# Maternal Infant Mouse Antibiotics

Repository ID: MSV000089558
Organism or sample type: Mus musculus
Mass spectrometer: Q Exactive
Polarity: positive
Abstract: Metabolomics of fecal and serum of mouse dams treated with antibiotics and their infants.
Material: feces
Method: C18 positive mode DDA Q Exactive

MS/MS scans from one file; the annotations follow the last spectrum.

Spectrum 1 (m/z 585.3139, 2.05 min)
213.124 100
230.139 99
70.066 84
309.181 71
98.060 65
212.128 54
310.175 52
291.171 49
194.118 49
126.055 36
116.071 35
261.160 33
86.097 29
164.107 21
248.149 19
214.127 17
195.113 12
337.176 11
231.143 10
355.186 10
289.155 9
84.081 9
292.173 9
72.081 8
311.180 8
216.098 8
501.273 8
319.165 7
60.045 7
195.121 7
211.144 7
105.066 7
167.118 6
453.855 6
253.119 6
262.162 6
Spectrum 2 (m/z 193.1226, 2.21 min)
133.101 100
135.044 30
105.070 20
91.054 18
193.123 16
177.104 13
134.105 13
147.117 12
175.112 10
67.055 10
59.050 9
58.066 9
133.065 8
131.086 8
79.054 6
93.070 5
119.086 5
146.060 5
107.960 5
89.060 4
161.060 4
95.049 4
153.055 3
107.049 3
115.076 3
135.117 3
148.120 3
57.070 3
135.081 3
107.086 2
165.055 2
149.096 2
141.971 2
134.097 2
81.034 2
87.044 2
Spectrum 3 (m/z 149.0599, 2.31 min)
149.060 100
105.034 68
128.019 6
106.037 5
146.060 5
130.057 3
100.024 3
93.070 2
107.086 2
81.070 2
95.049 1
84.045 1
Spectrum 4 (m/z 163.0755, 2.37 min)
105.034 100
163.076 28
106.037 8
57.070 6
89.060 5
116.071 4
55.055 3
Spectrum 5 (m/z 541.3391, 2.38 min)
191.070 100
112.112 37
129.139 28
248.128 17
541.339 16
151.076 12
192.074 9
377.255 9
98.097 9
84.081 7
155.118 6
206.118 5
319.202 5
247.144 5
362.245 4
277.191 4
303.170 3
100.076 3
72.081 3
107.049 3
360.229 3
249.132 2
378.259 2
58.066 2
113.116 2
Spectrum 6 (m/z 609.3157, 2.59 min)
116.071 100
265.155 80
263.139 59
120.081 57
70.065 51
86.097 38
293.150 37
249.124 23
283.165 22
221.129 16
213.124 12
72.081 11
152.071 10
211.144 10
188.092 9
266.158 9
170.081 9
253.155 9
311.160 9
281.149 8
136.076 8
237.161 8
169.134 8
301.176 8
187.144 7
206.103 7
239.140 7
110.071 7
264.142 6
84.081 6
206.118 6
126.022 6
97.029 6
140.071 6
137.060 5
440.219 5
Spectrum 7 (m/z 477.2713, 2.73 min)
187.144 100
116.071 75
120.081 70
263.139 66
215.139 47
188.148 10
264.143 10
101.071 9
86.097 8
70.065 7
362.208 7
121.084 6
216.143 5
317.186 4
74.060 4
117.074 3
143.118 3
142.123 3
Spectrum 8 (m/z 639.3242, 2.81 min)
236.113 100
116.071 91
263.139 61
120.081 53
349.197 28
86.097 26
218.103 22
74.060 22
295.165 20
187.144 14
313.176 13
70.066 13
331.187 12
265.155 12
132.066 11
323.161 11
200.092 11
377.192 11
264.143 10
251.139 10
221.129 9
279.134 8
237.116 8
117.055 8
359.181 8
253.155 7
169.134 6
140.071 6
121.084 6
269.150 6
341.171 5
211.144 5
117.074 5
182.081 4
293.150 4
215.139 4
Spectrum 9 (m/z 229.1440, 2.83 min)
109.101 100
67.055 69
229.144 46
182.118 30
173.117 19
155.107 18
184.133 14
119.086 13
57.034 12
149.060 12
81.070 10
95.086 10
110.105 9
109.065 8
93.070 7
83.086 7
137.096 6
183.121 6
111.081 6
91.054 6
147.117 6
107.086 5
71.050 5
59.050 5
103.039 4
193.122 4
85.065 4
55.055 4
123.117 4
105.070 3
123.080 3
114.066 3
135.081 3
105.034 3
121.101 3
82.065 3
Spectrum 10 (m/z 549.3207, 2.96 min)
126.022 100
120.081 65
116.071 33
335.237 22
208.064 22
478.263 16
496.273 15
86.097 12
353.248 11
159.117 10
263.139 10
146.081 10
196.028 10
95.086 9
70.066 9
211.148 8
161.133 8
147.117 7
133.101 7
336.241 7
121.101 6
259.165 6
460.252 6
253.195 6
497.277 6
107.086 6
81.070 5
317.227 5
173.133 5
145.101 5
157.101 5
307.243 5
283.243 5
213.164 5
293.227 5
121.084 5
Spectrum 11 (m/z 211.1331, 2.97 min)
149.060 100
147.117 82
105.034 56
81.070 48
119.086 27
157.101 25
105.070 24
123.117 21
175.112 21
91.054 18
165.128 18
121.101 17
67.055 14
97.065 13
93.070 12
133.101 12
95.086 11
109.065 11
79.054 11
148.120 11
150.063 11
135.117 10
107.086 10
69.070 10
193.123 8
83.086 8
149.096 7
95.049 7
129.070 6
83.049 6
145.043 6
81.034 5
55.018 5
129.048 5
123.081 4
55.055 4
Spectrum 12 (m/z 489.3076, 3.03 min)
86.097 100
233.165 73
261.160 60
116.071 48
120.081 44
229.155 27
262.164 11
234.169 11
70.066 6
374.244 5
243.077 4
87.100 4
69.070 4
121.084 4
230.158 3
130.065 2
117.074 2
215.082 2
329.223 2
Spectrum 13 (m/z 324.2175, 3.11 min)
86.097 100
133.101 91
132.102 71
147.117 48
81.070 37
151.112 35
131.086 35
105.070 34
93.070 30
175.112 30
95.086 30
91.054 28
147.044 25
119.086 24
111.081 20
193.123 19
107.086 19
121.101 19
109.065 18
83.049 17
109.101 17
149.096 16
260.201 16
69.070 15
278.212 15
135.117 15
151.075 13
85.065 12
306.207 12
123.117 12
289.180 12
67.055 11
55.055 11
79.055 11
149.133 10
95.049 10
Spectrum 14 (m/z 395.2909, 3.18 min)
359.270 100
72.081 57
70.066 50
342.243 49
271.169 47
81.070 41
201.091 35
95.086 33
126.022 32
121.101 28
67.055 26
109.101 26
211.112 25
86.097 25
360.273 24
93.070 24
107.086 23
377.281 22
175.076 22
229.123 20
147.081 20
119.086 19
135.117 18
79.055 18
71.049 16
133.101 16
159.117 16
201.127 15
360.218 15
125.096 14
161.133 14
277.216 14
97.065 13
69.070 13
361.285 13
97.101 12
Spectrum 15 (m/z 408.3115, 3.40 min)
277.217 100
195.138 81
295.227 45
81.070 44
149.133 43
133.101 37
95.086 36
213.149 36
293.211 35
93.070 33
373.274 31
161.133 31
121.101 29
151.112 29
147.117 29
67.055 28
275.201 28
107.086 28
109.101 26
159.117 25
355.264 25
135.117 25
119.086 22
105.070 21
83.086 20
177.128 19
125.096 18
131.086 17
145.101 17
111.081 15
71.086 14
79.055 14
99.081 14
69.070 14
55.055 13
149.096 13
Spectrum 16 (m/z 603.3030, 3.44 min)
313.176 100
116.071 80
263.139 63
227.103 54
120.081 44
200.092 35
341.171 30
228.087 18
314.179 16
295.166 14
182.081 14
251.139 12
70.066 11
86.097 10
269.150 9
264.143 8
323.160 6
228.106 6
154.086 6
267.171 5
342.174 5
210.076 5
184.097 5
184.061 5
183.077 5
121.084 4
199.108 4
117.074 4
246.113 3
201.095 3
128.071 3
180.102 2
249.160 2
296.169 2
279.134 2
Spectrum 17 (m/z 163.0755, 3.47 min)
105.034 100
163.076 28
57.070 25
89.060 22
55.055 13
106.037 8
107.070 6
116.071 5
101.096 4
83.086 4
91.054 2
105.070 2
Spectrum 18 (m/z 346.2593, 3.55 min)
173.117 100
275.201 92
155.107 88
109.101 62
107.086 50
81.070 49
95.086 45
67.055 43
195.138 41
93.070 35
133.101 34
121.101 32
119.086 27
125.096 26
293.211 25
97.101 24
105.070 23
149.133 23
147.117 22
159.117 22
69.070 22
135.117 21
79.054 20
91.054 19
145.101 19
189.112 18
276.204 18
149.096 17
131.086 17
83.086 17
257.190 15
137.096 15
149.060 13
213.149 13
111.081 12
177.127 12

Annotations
1 (585.3139): Likely formula C27H44N4O10 ([M+H]+, ion C27H45N4O10+). Class: Carboxylic acids and derivatives. (p = 0.92).
Peaks: 60.045 = C2H6NO+; 70.066 = C4H8N+; 72.081 = C4H10N+; 84.081 = C5H10N+; 86.097 = C5H12N+; 98.060 = C5H8NO+; 105.066 = C3H9N2O2+; 116.071 = C5H10NO2+; 126.055 = C6H8NO2+; 164.107 = C10H14NO+; 167.118 = C9H15N2O+; 194.118 = C11H16NO2+; 195.113 = C10H15N2O2+; 211.144 = C11H19N2O2+; 212.128 = C11H18NO3+; 213.124 = C10H17N2O3+; 216.098 = C8H14N3O4+; 230.139 = C11H20NO4+; 248.149 = C11H22NO5+; 253.119 = C12H17N2O4+; 261.160 = C15H21N2O2+; 289.155 = C16H21N2O3+; 291.171 = C16H23N2O3+; 309.181 = C16H25N2O4+; 319.165 = C17H23N2O4+; 337.176 = C17H25N2O5+; 355.186 = C17H27N2O6+; 501.273 = C26H37N4O6+
Ranked candidates for C27H44N4O10 [M+H]+: CC(C)CC(NCC(=O)C(O)C(O)C(O)CO)C(=O)N1CCCC1C(=O)N1CCCC1C(=O)N1CCCC1C(=O)O (in silico) (0.12); CCC(C)C(NCC(=O)C(O)C(O)C(O)CO)C(=O)N1CCCC1C(=O)N1CCCC1C(=O)N1CCCC1C(=O)O (in silico) (0.05); not listed (0.83)
2 (193.1226): Ion formula C12H17O2+; adduct and structure open.
Peaks: 59.050 = C3H7O+; 67.055 = C5H7+; 79.054 = C6H7+; 91.054 = C7H7+; 93.070 = C7H9+; 105.070 = C8H9+; 119.086 = C9H11+; 131.086 = C10H11+; 133.065 = C9H9O+; 133.101 = C10H13+; 135.044 = C8H7O2+; 147.117 = C11H15+; 175.112 = C12H15O+; 193.123 = C12H17O2+ (precursor)
Ranked candidates for C12H16O2 [M+H]+: CC(=O)OC1CC2CC1C1CC=CC21 (0.11); C=C(C)C1C=CC2(C)OC(=O)CC2C1 (0.06); not listed (0.83)
3 (149.0599): Likely formula C9H8O2 ([M+H]+, ion C9H9O2+).
Peaks: 105.034 = C7H5O+; 149.060 = C9H9O2+ (precursor)
Ranked candidates for C9H8O2 [M+H]+: Vinyl benzoate, C=COC(=O)c1ccccc1 (0.20); 4,5-dihydrochromen-8-one, O=C1C=CCC2=C1OC=CC2 (0.05); not listed (0.75)
4 (163.0755): Ion formula C10H11O2+; adduct and structure open. Possibly formed in the source. (p = 1.00).
Peaks: 105.034 = C7H5O+; 163.076 = C10H11O2+ (precursor)
5 (541.3391): Likely formula C30H44N4O5 ([M+H]+, ion C30H45N4O5+).
Peaks: 84.081 = C5H10N+; 98.097 = C6H12N+; 112.112 = C7H14N+; 129.139 = C7H17N2+; 151.076 = C9H11O2+; 155.118 = C8H15N2O+; 191.070 = C11H11O3+; 206.118 = C12H16NO2+; 247.144 = C14H19N2O2+; 248.128 = C14H18NO3+; 319.202 = C18H27N2O3+; 362.245 = C20H32N3O3+; 377.255 = C20H33N4O3+; 541.339 = C30H45N4O5+ (precursor)
6 (609.3157): Likely formula C29H44N4O10 ([M+H]+, ion C29H45N4O10+). Class: Carboxylic acids and derivatives.
Peaks: 70.065 = C4H8N+; 72.081 = C4H10N+; 84.081 = C5H10N+; 86.097 = C5H12N+; 97.029 = C5H5O2+; 110.071 = C5H8N3+; 116.071 = C5H10NO2+; 120.081 = C8H10N+; 136.076 = C8H10NO+; 137.060 = C8H9O2+; 140.071 = C7H10NO2+; 152.071 = C8H10NO2+; 169.134 = C9H17N2O+; 170.081 = C8H12NO3+; 187.144 = C9H19N2O2+; 188.092 = C8H14NO4+; 206.103 = C8H16NO5+; 206.118 = C12H16NO2+; 211.144 = C11H19N2O2+; 213.124 = C10H17N2O3+; 221.129 = C12H17N2O2+; 237.161 = C13H21N2O2+; 239.140 = C12H19N2O3+; 249.124 = C13H17N2O3+; 253.155 = C13H21N2O3+; 263.139 = C14H19N2O3+; 265.155 = C14H21N2O3+; 281.149 = C14H21N2O4+; 283.165 = C14H23N2O4+; 293.150 = C15H21N2O4+; 301.176 = C14H25N2O5+; 311.160 = C15H23N2O5+
7 (477.2713): Likely formula C24H36N4O6 ([M+H]+, ion C24H37N4O6+). Class: Polypeptides.
Peaks: 70.065 = C4H8N+; 86.097 = C5H12N+; 101.071 = C4H9N2O+; 116.071 = C5H10NO2+; 120.081 = C8H10N+; 187.144 = C9H19N2O2+; 215.139 = C10H19N2O3+; 263.139 = C14H19N2O3+; 362.208 = C19H28N3O4+
Ranked candidates for C24H36N4O6 [M+H]+: CCC(C)C(NC(=O)C(N)C(C)O)C(=O)NC(Cc1ccccc1)C(=O)N1CCCC1C(=O)O (in silico) (0.19); CC(C)CC(NC(=O)C(N)C(C)O)C(=O)NC(Cc1ccccc1)C(=O)N1CCCC1C(=O)O (in silico) (0.03); not listed (0.78)
8 (639.3242): Likely formula C30H46N4O11 ([M+H]+, ion C30H47N4O11+). Class: Carboxylic acids and derivatives.
Peaks: 70.066 = C4H8N+; 74.060 = C3H8NO+; 86.097 = C5H12N+; 116.071 = C5H10NO2+; 117.055 = C5H9O3+; 120.081 = C8H10N+; 132.066 = C5H10NO3+; 140.071 = C7H10NO2+; 169.134 = C9H17N2O+; 182.081 = C9H12NO3+; 187.144 = C9H19N2O2+; 200.092 = C9H14NO4+; 211.144 = C11H19N2O2+; 215.139 = C10H19N2O3+; 218.103 = C9H16NO5+; 221.129 = C12H17N2O2+; 236.113 = C9H18NO6+; 251.139 = C13H19N2O3+; 253.155 = C13H21N2O3+; 263.139 = C14H19N2O3+; 265.155 = C14H21N2O3+; 269.150 = C13H21N2O4+; 279.134 = C14H19N2O4+; 293.150 = C15H21N2O4+; 295.165 = C15H23N2O4+; 313.176 = C15H25N2O5+; 323.161 = C16H23N2O5+; 331.187 = C15H27N2O6+; 341.171 = C16H25N2O6+; 349.197 = C15H29N2O7+; 359.181 = C16H27N2O7+; 377.192 = C16H29N2O8+
Ranked candidates for C30H46N4O11 [M+H]+: CC(C)CC(NC(=O)C(NCC(=O)C(O)C(O)C(O)CO)C(C)O)C(=O)NC(Cc1ccccc1)C(=O)N1CCCC1C(=O)O (in silico) (0.07); CCC(C)C(NC(=O)C(NCC(=O)C(O)C(O)C(O)CO)C(C)O)C(=O)NC(Cc1ccccc1)C(=O)N1CCCC1C(=O)O (in silico) (0.07); not listed (0.86)
9 (229.1440): Ion formula C12H21O4+; adduct and structure open. Possibly formed in the source. (p = 1.00).
Peaks: 57.034 = C3H5O+; 59.050 = C3H7O+; 67.055 = C5H7+; 71.050 = C4H7O+; 81.070 = C6H9+; 83.086 = C6H11+; 91.054 = C7H7+; 93.070 = C7H9+; 95.086 = C7H11+; 103.039 = C4H7O3+; 107.086 = C8H11+; 109.065 = C7H9O+; 109.101 = C8H13+; 111.081 = C7H11O+; 119.086 = C9H11+; 137.096 = C9H13O+; 147.117 = C11H15+; 149.060 = C9H9O2+; 155.107 = C9H15O2+; 173.117 = C9H17O3+; 229.144 = C12H21O4+ (precursor)
10 (549.3207): Ion formula C26H49N2O8S+; adduct and structure open. Another ion of the same compound would help confirm this. (p = 0.90).
Peaks: 70.066 = C4H8N+; 81.070 = C6H9+; 86.097 = C5H12N+; 95.086 = C7H11+; 107.086 = C8H11+; 116.071 = C5H10NO2+; 120.081 = C8H10N+; 126.022 = C2H8NO3S+; 133.101 = C10H13+; 145.101 = C11H13+; 146.081 = C6H12NO3+; 147.117 = C11H15+; 157.101 = C12H13+; 159.117 = C12H15+; 161.133 = C12H17+; 173.133 = C13H17+; 196.028 = C5H10NO5S+; 208.064 = C7H14NO4S+; 211.148 = C16H19+; 213.164 = C16H21+; 253.195 = C19H25+; 259.165 = C12H23N2O4+; 263.139 = C14H19N2O3+; 283.243 = C21H31+; 317.227 = C16H33N2O2S+; 460.252 = C26H38NO4S+; 478.263 = C26H40NO5S+; 496.273 = C26H42NO6S+
11 (211.1331): Ion formula C12H19O3+; adduct and structure open. Possibly formed in the source.
Peaks: 55.018 = C3H3O+; 55.055 = C4H7+; 67.055 = C5H7+; 69.070 = C5H9+; 79.054 = C6H7+; 81.034 = C5H5O+; 81.070 = C6H9+; 83.049 = C5H7O+; 83.086 = C6H11+; 91.054 = C7H7+; 93.070 = C7H9+; 95.049 = C6H7O+; 95.086 = C7H11+; 97.065 = C6H9O+; 105.034 = C7H5O+; 105.070 = C8H9+; 107.086 = C8H11+; 109.065 = C7H9O+; 119.086 = C9H11+; 123.081 = C8H11O+; 123.117 = C9H15+; 129.070 = C10H9+; 133.101 = C10H13+; 135.117 = C10H15+; 147.117 = C11H15+; 149.060 = C9H9O2+; 149.096 = C10H13O+; 157.101 = C12H13+; 165.128 = C11H17O+; 175.112 = C12H15O+; 193.123 = C12H17O2+
12 (489.3076): Likely formula C26H40N4O5 ([M+H]+, ion C26H41N4O5+). Class: Polypeptides. (p = 0.98).
Peaks: 70.066 = C4H8N+; 86.097 = C5H12N+; 116.071 = C5H10NO2+; 120.081 = C8H10N+; 229.155 = C11H21N2O3+; 233.165 = C14H21N2O+; 243.077 = C13H11N2O3+; 261.160 = C15H21N2O2+; 374.244 = C21H32N3O3+
Ranked candidates for C26H40N4O5 [M+H]+: CCC(C)C(N)C(=O)NC(Cc1ccccc1)C(=O)NC(C(=O)N1CCCC1C(=O)O)C(C)CC (in silico) (0.09); CCC(C)C(N)C(=O)NC(Cc1ccccc1)C(=O)NC(CC(C)C)C(=O)N1CCCC1C(=O)O (in silico) (0.03); CCC(C)C(NC(=O)C(Cc1ccccc1)NC(=O)C(N)CC(C)C)C(=O)N1CCCC1C(=O)O (in silico) (0.03); not listed (0.85)
13 (324.2175): Ion formula C18H30NO4+; adduct and structure open. Class: Carboxylic acids and derivatives.
Peaks: 55.055 = C4H7+; 67.055 = C5H7+; 69.070 = C5H9+; 79.055 = C6H7+; 81.070 = C6H9+; 83.049 = C5H7O+; 85.065 = C5H9O+; 86.097 = C5H12N+; 91.054 = C7H7+; 93.070 = C7H9+; 95.049 = C6H7O+; 95.086 = C7H11+; 105.070 = C8H9+; 107.086 = C8H11+; 109.065 = C7H9O+; 109.101 = C8H13+; 111.081 = C7H11O+; 119.086 = C9H11+; 123.117 = C9H15+; 131.086 = C10H11+; 132.102 = C6H14NO2+; 133.101 = C10H13+; 135.117 = C10H15+; 147.044 = C9H7O2+; 147.117 = C11H15+; 149.096 = C10H13O+; 149.133 = C11H17+; 151.075 = C9H11O2+; 151.112 = C10H15O+; 175.112 = C12H15O+; 193.123 = C12H17O2+; 260.201 = C17H26NO+; 278.212 = C17H28NO2+; 289.180 = C18H25O3+; 306.207 = C18H28NO3+
14 (395.2909): Likely formula C22H38N2O4 ([M+H]+, ion C22H39N2O4+).
Peaks: 67.055 = C5H7+; 69.070 = C5H9+; 70.066 = C4H8N+; 71.049 = C4H7O+; 72.081 = C4H10N+; 79.055 = C6H7+; 81.070 = C6H9+; 86.097 = C5H12N+; 93.070 = C7H9+; 95.086 = C7H11+; 97.065 = C6H9O+; 97.101 = C7H13+; 107.086 = C8H11+; 109.101 = C8H13+; 119.086 = C9H11+; 125.096 = C8H13O+; 133.101 = C10H13+; 135.117 = C10H15+; 147.081 = C10H11O+; 159.117 = C12H15+; 161.133 = C12H17+; 175.076 = C11H11O2+; 201.091 = C13H13O2+; 201.127 = C14H17O+; 211.112 = C15H15O+; 277.216 = C18H29O2+; 342.243 = C22H32NO2+; 359.270 = C22H35N2O2+; 377.281 = C22H37N2O3+
15 (408.3115): Ion formula C24H42NO4+; adduct and structure open. (p = 0.99).
Peaks: 55.055 = C4H7+; 67.055 = C5H7+; 69.070 = C5H9+; 71.086 = C5H11+; 79.055 = C6H7+; 81.070 = C6H9+; 83.086 = C6H11+; 93.070 = C7H9+; 95.086 = C7H11+; 99.081 = C6H11O+; 105.070 = C8H9+; 107.086 = C8H11+; 109.101 = C8H13+; 111.081 = C7H11O+; 119.086 = C9H11+; 125.096 = C8H13O+; 131.086 = C10H11+; 133.101 = C10H13+; 135.117 = C10H15+; 145.101 = C11H13+; 147.117 = C11H15+; 149.096 = C10H13O+; 149.133 = C11H17+; 151.112 = C10H15O+; 159.117 = C12H15+; 161.133 = C12H17+; 177.128 = C12H17O+; 195.138 = C12H19O2+; 213.149 = C12H21O3+; 275.201 = C18H27O2+; 277.217 = C18H29O2+; 293.211 = C18H29O3+; 295.227 = C18H31O3+; 355.264 = C24H35O2+; 373.274 = C24H37O3+
16 (603.3030): Likely formula C30H42N4O9 ([M+H]+, ion C30H43N4O9+). (p = 0.94).
Peaks: 70.066 = C4H8N+; 86.097 = C5H12N+; 116.071 = C5H10NO2+; 120.081 = C8H10N+; 154.086 = C8H12NO2+; 182.081 = C9H12NO3+; 183.077 = C8H11N2O3+; 184.061 = C8H10NO4+; 184.097 = C9H14NO3+; 200.092 = C9H14NO4+; 210.076 = C10H12NO4+; 227.103 = C10H15N2O4+; 228.087 = C10H14NO5+; 251.139 = C13H19N2O3+; 263.139 = C14H19N2O3+; 267.171 = C14H23N2O3+; 269.150 = C13H21N2O4+; 295.166 = C15H23N2O4+; 313.176 = C15H25N2O5+; 323.160 = C16H23N2O5+; 341.171 = C16H25N2O6+
17 (163.0755): Ion formula C10H11O2+; adduct and structure open. (p = 1.00).
Peaks: 55.055 = C4H7+; 105.034 = C7H5O+; 163.076 = C10H11O2+ (precursor)
18 (346.2593): Likely formula C18H32O5 ([M+NH4]+, ion C18H36NO5+). Class: Fatty Acyls.
Peaks: 67.055 = C5H7+; 69.070 = C5H9+; 79.054 = C6H7+; 81.070 = C6H9+; 83.086 = C6H11+; 91.054 = C7H7+; 93.070 = C7H9+; 95.086 = C7H11+; 97.101 = C7H13+; 105.070 = C8H9+; 107.086 = C8H11+; 109.101 = C8H13+; 111.081 = C7H11O+; 119.086 = C9H11+; 125.096 = C8H13O+; 131.086 = C10H11+; 133.101 = C10H13+; 135.117 = C10H15+; 137.096 = C9H13O+; 145.101 = C11H13+; 147.117 = C11H15+; 149.060 = C9H9O2+; 149.096 = C10H13O+; 149.133 = C11H17+; 155.107 = C9H15O2+; 159.117 = C12H15+; 173.117 = C9H17O3+; 177.127 = C12H17O+; 189.112 = C9H17O4+; 213.149 = C12H21O3+; 257.190 = C18H25O+; 275.201 = C18H27O2+; 293.211 = C18H29O3+
